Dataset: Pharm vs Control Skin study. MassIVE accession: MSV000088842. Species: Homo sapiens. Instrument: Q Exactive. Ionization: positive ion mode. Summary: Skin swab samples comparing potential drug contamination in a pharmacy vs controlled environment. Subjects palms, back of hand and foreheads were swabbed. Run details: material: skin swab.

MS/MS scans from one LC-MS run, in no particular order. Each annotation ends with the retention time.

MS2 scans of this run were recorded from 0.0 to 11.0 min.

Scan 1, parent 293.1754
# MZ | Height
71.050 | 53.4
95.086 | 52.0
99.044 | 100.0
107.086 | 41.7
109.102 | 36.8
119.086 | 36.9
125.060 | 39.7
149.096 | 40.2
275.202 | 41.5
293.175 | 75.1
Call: Fragment formulas: 107.086 C8H11+, 99.044 C5H7O2+, 95.086 C7H11+, 71.050 C4H7O+. The ion is C17H25O4+. Eluted at 3.9 min.

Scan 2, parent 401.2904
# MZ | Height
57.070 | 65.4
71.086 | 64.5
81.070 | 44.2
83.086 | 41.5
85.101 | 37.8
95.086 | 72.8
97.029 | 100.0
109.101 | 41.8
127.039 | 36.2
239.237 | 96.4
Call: Peaks explained: 239.237 C16H31O+, 97.029 C5H5O2+, 95.086 C7H11+. The ion is C22H41O6+. Eluted at 5.3 min.

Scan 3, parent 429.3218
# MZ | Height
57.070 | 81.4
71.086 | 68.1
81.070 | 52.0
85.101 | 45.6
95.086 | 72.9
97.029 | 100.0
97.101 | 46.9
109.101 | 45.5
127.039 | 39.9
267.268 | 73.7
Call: Main product ions: 267.268 C18H35O+, 97.029 C5H5O2+, 57.070 C4H9+. The ion is C24H45O6+. Eluted at 5.8 min.

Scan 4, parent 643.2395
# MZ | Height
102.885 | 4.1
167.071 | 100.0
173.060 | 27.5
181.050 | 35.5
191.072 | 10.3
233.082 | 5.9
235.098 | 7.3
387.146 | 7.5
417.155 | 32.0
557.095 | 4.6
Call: Assigned ions: 417.155 C22H25O8+, 181.050 C9H9O4+, 167.071 C9H11O3+. Ion C33H39O13+, likely [M+H]+ of C33H38O13; structure open. Likely class: Furanoid lignans. Eluted at 3.2 min.

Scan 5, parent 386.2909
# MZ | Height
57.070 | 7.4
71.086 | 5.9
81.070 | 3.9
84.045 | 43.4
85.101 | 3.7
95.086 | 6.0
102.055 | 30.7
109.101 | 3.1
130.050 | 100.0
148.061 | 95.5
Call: Main product ions: 148.061 C5H10NO4+, 130.050 C5H8NO3+, 84.045 C4H6NO+. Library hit: CCCCCCCCCCCCCCCC(=O)NC(CCC(=O)O)C(=O)O; C21H39NO5; [M+H]+. Branching and double-bond position are not determined by this spectrum. Eluted at 5.8 min.

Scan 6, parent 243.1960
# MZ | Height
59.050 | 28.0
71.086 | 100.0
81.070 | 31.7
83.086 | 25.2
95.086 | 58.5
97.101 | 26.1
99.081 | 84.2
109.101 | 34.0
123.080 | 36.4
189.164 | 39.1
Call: Assigned ions: 189.164 C14H21+, 99.081 C6H11O+, 95.086 C7H11+, 71.086 C5H11+. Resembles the [M+H]+ spectrum of 16-hydroxypalmitic acid (O=C(O)CCCCCCCCCCCCCCCO, m/z 273.2424); the precursor differs by -C2H6. That gives C14H26O3 ([M+H]+). The link is tentative. Eluted at 4.8 min.

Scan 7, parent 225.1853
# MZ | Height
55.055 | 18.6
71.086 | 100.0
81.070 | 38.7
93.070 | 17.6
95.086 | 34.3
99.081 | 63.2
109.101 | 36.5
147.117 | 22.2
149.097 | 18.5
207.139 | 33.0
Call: Assigned ions: 99.081 C6H11O+, 81.070 C6H9+, 71.086 C5H11+. The ion is C14H25O2+. Eluted at 4.9 min.

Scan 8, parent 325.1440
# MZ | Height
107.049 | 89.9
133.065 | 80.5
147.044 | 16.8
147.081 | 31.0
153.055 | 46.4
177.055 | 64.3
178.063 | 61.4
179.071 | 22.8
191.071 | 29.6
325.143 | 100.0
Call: Main product ions: 177.055 C10H9O3+, 153.055 C8H9O3+, 133.065 C9H9O+, 107.049 C7H7O+. The ion is C20H21O4+. Eluted at 3.7 min.

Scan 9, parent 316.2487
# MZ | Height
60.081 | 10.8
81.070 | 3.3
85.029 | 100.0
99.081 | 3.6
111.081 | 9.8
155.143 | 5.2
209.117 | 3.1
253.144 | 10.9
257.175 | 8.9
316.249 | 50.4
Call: acylcarnitine; CAR 10:0; C17H33NO4; [M+H]+. The spectrum gives chain length, not branching or attachment site. Eluted at 4.1 min.

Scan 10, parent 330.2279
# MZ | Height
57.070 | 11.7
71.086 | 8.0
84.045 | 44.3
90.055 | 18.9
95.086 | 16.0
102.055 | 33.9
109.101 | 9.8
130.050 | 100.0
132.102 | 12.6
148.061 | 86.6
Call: Peaks explained: 148.061 C5H10NO4+, 130.050 C5H8NO3+, 84.045 C4H6NO+. C17H31NO5, seen as [M+H]+. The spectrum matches glutamate dodecanoic acid, CCCCCCCCCCCC(=O)NC(CCC(=O)O)C(=O)O (MSI level 2). Chain isomers are possible. Eluted at 4.7 min.

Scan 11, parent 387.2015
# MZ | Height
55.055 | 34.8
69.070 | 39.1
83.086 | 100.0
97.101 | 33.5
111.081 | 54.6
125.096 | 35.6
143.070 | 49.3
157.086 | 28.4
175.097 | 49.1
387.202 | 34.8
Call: Main product ions: 175.097 C8H15O4+, 143.070 C7H11O3+, 111.081 C7H11O+, 83.086 C6H11+. Best ion formula, uncertain: C19H31O8+. Eluted at 3.6 min.

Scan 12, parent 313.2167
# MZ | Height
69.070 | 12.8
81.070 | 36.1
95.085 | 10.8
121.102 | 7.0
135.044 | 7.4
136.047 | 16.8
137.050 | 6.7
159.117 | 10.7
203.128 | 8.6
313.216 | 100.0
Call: Peaks explained: 81.070 C6H9+, 69.070 C5H9+. The ion is C21H29O2+. Eluted at 5.4 min.
Structure candidates, most likely first: Avarone, CC1=CCCC2C1(C)CCC(C)C2(C)CC1=CC(=O)C=CC1=O as [M+H]+ 0.20 | CC1(C)CCCC2(C)C3=C(CCC12)CC1C(=O)C=CC(=O)C1C3 as [M+H]+ 0.05 | CCCCCC1=CC(=O)C(CC=C(C)CCC=C(C)C)=C(O)C1=O as [M+H-H2O]+ 0.05 | other 0.70

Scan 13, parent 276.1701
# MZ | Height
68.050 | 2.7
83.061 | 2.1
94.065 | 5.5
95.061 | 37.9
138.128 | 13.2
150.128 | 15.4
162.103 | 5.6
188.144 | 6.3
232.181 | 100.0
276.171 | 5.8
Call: Main product ions: 232.181 C14H22N3+, 95.061 C5H7N2+. The ion is C15H22N3O2+. Eluted at 3.1 min.
Structure candidates for C15H21N3O2 [M+H]+, most likely first: CCCCCc1cccn1C(Cc1cnc[nH]1)C(=O)O (in silico) 0.12 | other 0.88

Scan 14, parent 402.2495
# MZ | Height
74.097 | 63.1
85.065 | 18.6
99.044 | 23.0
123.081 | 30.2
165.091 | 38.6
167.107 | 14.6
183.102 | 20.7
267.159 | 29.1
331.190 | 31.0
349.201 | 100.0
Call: Main product ions: 349.201 C20H29O5+, 267.159 C15H23O4+, 183.102 C10H15O3+, 165.091 C10H13O2+, 99.044 C5H7O2+, 85.065 C5H9O+. The ion is C20H36NO7+. Eluted at 3.5 min.

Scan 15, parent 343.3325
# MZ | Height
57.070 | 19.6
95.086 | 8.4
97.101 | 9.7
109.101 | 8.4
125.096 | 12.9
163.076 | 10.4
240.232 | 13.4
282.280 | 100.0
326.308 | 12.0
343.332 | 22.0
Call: Peaks explained: 282.280 C18H36NO+, 240.232 C15H30NO+, 125.096 C8H13O+, 57.070 C4H9+. Ion C20H43N2O2+, likely [M+H]+ of C20H42N2O2; structure open. Eluted at 5.2 min.
Structure candidates for C20H42N2O2 [M+H]+, most likely first: N-(2-aminoethyl)-12-hydroxyoctadecanamide, CCCCCCC(O)CCCCCCCCCCC(=O)NCCN 0.29 | N-[2-(2-aminoethoxy)ethyl]hexadecanamide, CCCCCCCCCCCCCCCC(=O)NCCOCCN 0.05 | other 0.66

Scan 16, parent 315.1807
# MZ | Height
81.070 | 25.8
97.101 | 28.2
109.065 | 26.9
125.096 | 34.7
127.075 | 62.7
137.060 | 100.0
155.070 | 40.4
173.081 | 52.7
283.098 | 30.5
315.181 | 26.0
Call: Main product ions: 173.081 C8H13O4+, 155.070 C8H11O3+, 137.060 C8H9O2+, 127.075 C7H11O2+. The ion is C16H27O6+. Eluted at 3.9 min.

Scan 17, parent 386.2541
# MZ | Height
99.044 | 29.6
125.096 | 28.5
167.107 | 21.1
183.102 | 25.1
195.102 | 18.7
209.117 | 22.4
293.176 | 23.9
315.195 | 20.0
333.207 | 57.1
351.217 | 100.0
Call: Fragment formulas: 351.217 C20H31O5+, 333.207 C20H29O4+. Best ion formula, uncertain: C20H36NO6+. Eluted at 3.7 min.

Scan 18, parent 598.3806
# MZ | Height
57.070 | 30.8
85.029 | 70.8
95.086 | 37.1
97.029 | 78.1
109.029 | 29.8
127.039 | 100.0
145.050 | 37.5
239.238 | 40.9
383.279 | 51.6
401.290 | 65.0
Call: Fragment formulas: 401.290 C22H41O6+, 127.039 C6H7O3+, 97.029 C5H5O2+, 85.029 C4H5O2+. Ion C28H56NO12+, likely [M+NH4]+ of C28H52O12; structure open. Eluted at 5.2 min.

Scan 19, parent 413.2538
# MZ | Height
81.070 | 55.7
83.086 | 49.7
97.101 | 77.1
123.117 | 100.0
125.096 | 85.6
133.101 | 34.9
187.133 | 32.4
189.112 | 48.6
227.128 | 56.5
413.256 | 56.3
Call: Best ion formula, uncertain: C22H37O7+. Eluted at 4.3 min.

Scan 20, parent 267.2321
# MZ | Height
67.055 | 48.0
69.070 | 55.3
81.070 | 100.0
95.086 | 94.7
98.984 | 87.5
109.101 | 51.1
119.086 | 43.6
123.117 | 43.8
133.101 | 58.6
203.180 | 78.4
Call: Peaks explained: 203.180 C15H23+, 133.101 C10H13+, 109.101 C8H13+, 95.086 C7H11+, 81.070 C6H9+, 69.070 C5H9+. The ion is C17H31O2+. Eluted at 5.3 min.

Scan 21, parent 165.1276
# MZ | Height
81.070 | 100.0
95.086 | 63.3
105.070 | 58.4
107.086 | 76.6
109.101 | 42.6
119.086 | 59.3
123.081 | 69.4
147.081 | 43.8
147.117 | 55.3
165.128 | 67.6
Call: Assigned ions: 147.117 C11H15+, 119.086 C9H11+, 107.086 C8H11+, 105.070 C8H9+, 95.086 C7H11+, 81.070 C6H9+. The ion is C11H17O+. Eluted at 3.3 min.

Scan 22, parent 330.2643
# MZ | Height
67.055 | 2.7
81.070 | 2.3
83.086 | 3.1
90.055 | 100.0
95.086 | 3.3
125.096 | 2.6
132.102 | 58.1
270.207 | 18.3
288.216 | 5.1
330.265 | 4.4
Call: Main product ions: 270.207 C15H28NO3+, 132.102 C6H14NO2+, 90.055 C3H8NO2+. Ion C18H36NO4+, likely [M+H]+ of C18H35NO4; structure open. Eluted at 4.7 min.

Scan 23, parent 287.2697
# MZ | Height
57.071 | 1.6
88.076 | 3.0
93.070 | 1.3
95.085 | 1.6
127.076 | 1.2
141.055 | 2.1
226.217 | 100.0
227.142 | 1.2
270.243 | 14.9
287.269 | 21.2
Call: Peaks explained: 270.243 C16H32NO2+, 226.217 C14H28NO+. Ion C16H35N2O2+, likely [M+H]+ of C16H34N2O2; structure open. Eluted at 4.2 min.
Structure candidates for C16H34N2O2 [M+H]+, most likely first: N-[2-(2-hydroxyethylamino)ethyl]dodecanamide, CCCCCCCCCCCC(=O)NCCNCCO 0.46 | other 0.54

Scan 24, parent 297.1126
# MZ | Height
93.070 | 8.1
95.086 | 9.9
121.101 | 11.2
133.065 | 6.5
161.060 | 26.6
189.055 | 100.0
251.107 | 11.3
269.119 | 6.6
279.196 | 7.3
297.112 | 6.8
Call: Peaks explained: 251.107 C17H15O2+, 189.055 C11H9O3+, 161.060 C10H9O2+, 95.086 C7H11+. The ion is C18H17O4+. Eluted at 4.5 min.

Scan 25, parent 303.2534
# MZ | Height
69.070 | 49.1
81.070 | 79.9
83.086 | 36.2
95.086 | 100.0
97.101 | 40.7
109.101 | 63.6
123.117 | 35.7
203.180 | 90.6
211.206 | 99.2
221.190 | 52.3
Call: Peaks explained: 211.206 C14H27O+, 203.180 C15H23+, 95.086 C7H11+, 81.070 C6H9+. Ion C17H35O4+, likely [M+H]+ of C17H34O4; structure open. Eluted at 5.3 min.

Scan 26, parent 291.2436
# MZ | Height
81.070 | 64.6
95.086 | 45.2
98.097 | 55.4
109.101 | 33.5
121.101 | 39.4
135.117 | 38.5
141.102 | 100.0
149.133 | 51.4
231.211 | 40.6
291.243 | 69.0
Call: Main product ions: 141.102 C7H13N2O+, 81.070 C6H9+. Best ion formula, uncertain: C18H31N2O+. Eluted at 5.1 min.

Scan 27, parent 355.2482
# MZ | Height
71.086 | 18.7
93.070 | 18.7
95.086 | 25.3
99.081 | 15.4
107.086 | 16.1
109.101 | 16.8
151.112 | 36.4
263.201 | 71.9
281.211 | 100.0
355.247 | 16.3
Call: Assigned ions: 281.211 C17H29O3+, 263.201 C17H27O2+, 151.112 C10H15O+, 95.086 C7H11+. Ion C20H35O5+, likely [M+H]+ of C20H34O5; structure open. Eluted at 4.5 min.

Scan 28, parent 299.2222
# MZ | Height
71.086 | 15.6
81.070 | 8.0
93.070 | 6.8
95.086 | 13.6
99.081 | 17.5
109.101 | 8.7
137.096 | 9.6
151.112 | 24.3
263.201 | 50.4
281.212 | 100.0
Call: Peaks explained: 281.212 C17H29O3+, 263.201 C17H27O2+, 151.112 C10H15O+, 137.096 C9H13O+, 99.081 C6H11O+, 95.086 C7H11+. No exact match. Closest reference: FA 18:2;O ([M+H]+ 297.2424), shifted by +1.9793 (+O -CH2). That gives C17H30O4 ([M+H]+). Treat the relationship as a lead only. Eluted at 4.8 min.

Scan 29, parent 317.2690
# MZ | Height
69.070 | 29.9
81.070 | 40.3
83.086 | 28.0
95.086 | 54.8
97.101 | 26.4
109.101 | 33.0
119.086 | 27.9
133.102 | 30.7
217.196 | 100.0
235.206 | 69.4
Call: Assigned ions: 235.206 C16H27O+, 217.196 C16H25+, 133.102 C10H13+, 109.101 C8H13+, 95.086 C7H11+, 81.070 C6H9+. Ion C18H37O4+, likely [M+H]+ of C18H36O4; structure open. Eluted at 5.2 min.

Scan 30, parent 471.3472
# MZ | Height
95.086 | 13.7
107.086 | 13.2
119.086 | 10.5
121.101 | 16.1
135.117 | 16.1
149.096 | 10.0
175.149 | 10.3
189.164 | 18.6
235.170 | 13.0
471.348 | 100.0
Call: Fragments: 235.170 C15H23O2+, 189.164 C14H21+, 135.117 C10H15+, 121.101 C9H13+, 107.086 C8H11+, 95.086 C7H11+. C30H46O4, seen as [M+H]+. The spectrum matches enoxolone, CC1(C(=O)O)CCC2(C)CCC3(C)C(=CC(=O)C4C5(C)CCC(O)C(C)(C)C5CCC43C)C2C1 (MSI level 2). The isomer CC1(C(=O)O)CCC2(C)CCC3(C)C(=C2C1)CC(=O)C1C2(C)CCC(O)C(C)(C)C2CCC13C fits about as well. Eluted at 5.6 min.

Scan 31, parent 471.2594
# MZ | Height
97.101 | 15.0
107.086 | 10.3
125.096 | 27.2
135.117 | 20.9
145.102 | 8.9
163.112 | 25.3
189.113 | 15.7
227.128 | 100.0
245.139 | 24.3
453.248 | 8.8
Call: Main product ions: 245.139 C12H21O5+, 227.128 C12H19O4+, 163.112 C11H15O+, 125.096 C8H13O+. Best ion formula, uncertain: C24H39O9+. Eluted at 4.4 min.

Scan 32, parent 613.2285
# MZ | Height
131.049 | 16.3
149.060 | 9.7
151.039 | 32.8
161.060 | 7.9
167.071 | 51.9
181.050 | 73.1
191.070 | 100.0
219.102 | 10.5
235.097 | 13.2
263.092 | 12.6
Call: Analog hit: HDPP-syringaresinol | COc1cc(C(=O)C(CO)Oc2c(OC)cc(C3OCC4C(c5cc(OC)c(O)c(OC)c5)OCC34)cc2OC)cc(OC)c1O | [M+H]+ | delta -30.0106 | -CH2O. So [M+H]+ of C32H36O12. The link is tentative. Eluted at 3.8 min.

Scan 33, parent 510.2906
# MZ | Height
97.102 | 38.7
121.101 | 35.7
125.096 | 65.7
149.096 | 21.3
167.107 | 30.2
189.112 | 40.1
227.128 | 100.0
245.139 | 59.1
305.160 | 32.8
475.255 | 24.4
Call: Peaks explained: 227.128 C12H19O4+, 125.096 C8H13O+. Ion C23H44NO11+, likely [M+NH4]+ of C23H40O11; structure open. Eluted at 3.6 min.

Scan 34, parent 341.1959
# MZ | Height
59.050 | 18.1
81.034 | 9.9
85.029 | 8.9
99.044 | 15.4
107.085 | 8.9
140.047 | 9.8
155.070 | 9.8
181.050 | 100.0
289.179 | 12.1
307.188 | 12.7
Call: Fragments: 181.050 C9H9O4+, 155.070 C8H11O3+, 99.044 C5H7O2+, 85.029 C4H5O2+, 81.034 C5H5O+, 59.050 C3H7O+. Ion C18H29O6+, likely [M+H]+ of C18H28O6; structure open. Eluted at 3.2 min.
Structure candidates for C18H28O6 [M+H]+, most likely first: COc1cc(C(=O)OCCCCCCCCCO)cc(OC)c1O (in silico) 0.18 | other 0.82

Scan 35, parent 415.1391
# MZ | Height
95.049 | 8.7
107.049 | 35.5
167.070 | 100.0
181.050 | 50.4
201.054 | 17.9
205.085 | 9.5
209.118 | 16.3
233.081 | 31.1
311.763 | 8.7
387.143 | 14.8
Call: Main product ions: 181.050 C9H9O4+, 167.070 C9H11O3+. The ion is C22H23O8+. Eluted at 3.2 min.
Structure candidates, most likely first: COc1cc(C=C(C=O)C(C=O)=Cc2cc(OC)c(O)c(OC)c2)cc(OC)c1O as [M+H]+ 0.19 | C=C(C(=O)c1cc(OC)c(O)c(OC)c1)C(CO)C(=O)c1cc(OC)c(O)c(OC)c1 as [M+H-H2O]+ 0.07 | COc1cc(C2OC(=O)C3C(c4cc(OC)c(O)c(OC)c4)OCC23)cc(OC)c1O as [M+H-H2O]+ (in silico) 0.04 | other 0.70

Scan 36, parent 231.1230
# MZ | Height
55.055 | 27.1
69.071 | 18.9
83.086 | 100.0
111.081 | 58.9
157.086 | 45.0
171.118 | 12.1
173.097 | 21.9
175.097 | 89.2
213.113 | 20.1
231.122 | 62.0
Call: The ion is C11H19O5+. Eluted at 3.8 min.
Structure candidates for C11H18O5 [M+H]+, most likely first: 8-(oxiran-2-ylmethoxy)-8-oxooctanoic acid, O=C(O)CCCCCCC(=O)OCC1CO1 0.24 | O=C1CCCCCCC(=O)OC(CO)CO1 (in silico) 0.03 | other 0.73

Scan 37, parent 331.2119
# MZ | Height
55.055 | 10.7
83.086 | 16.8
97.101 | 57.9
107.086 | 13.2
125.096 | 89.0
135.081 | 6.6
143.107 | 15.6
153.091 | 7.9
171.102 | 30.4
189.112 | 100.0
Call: Fragments: 189.112 C9H17O4+, 125.096 C8H13O+. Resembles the [M+H]+ spectrum of MG 9:1;O2 (m/z 263.1489); the precursor differs by +C5H8. Formula C17H30O6, [M+H]+. The formula is firmer than the structure. Eluted at 4.3 min.
